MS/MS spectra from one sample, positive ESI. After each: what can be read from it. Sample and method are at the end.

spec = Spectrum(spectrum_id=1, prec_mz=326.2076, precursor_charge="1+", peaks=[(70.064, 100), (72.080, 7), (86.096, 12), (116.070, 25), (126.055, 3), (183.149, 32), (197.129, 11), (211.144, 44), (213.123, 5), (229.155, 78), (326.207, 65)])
C16H28N3O4+; most likely C16H27N3O4 as [M+H]+. No structure assigned. (p = 0.95). Eluted at 66 s.
Ranked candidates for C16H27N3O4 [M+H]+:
  Pro-Ile-Pro, CCC(C)C(NC(=O)C1CCCN1)C(=O)N1CCCC1C(=O)O 0.13
  Ile-Pro-Pro, CCC(C)C(N)C(=O)N1CCCC1C(=O)N1CCCC1C(=O)O 0.08
  Pro-Leu-Pro, CC(C)CC(NC(=O)C1CCCN1)C(=O)N1CCCC1C(=O)O 0.07
  not listed 0.72
Peak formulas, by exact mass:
  70.064 = C4H8N+
  72.080 = C4H10N+
  86.096 = C5H12N+
  116.070 = C5H10NO2+
  183.149 = C10H19N2O+
  197.129 = C10H17N2O2+
  211.144 = C11H19N2O2+
  213.123 = C10H17N2O3+
  229.155 = C11H21N2O3+ (loss of C5H7NO)
  326.207 = C16H28N3O4+ precursor

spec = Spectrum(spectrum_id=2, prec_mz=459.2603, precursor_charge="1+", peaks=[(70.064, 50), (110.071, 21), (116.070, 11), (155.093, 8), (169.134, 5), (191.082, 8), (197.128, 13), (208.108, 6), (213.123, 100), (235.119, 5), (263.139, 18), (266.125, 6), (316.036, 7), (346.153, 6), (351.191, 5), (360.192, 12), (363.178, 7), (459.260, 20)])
C24H35N4O5+; most likely C24H34N4O5 as [M+H]+. No structure assigned. Class: Polypeptides. (p = 0.99). Eluted at 72 s.
Peak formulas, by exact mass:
  70.064 = C4H8N+
  110.071 = C5H8N3+
  116.070 = C5H10NO2+
  155.093 = C6H11N4O+
  169.134 = C9H17N2O+
  191.082 = C10H11N2O2+
  197.128 = C10H17N2O2+
  208.108 = C10H14N3O2+
  213.123 = C10H17N2O3+
  235.119 = C11H15N4O2+
  263.139 = C14H19N2O3+
  351.191 = C18H27N2O5+
  360.192 = C19H26N3O4+ (loss of C5H9NO)
  459.260 = C24H35N4O5+ precursor

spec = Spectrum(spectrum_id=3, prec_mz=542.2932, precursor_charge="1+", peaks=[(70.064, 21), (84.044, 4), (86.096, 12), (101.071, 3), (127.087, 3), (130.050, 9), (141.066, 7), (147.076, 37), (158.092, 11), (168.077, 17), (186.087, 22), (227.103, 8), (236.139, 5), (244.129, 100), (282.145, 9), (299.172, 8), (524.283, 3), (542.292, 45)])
C23H40N7O8+; most likely C23H39N7O8 as [M+H]+. No structure assigned. Class: Polypeptides. (p = 0.99). Eluted at 66 s.
Ranked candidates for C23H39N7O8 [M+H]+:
  CC(C)CC(NC(=O)CNC(=O)C(N)CCC(N)=O)C(=O)N1CCCC1C(=O)NC(CCC(N)=O)C(=O)O (in silico) 0.10
  CCC(C)C(NC(=O)CNC(=O)C(N)CCC(N)=O)C(=O)N1CCCC1C(=O)NC(CCC(N)=O)C(=O)O (in silico) 0.03
  not listed 0.87
Peak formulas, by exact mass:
  70.064 = C4H8N+
  84.044 = C4H6NO+
  86.096 = C5H12N+
  130.050 = C5H8NO3+
  141.066 = C6H9N2O2+
  147.076 = C5H11N2O3+
  158.092 = C6H12N3O2+
  168.077 = C7H10N3O2+
  186.087 = C7H12N3O3+
  236.139 = C12H18N3O2+
  244.129 = C10H18N3O4+
  282.145 = C13H20N3O4+
  299.172 = C13H23N4O4+
  542.292 = C23H40N7O8+ precursor

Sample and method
Source: Burkholderia thailandensis
Instrument: impact II
Preparation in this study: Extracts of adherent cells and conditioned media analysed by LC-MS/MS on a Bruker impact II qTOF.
Strain: E264
Material: bacterial culture extract
Study: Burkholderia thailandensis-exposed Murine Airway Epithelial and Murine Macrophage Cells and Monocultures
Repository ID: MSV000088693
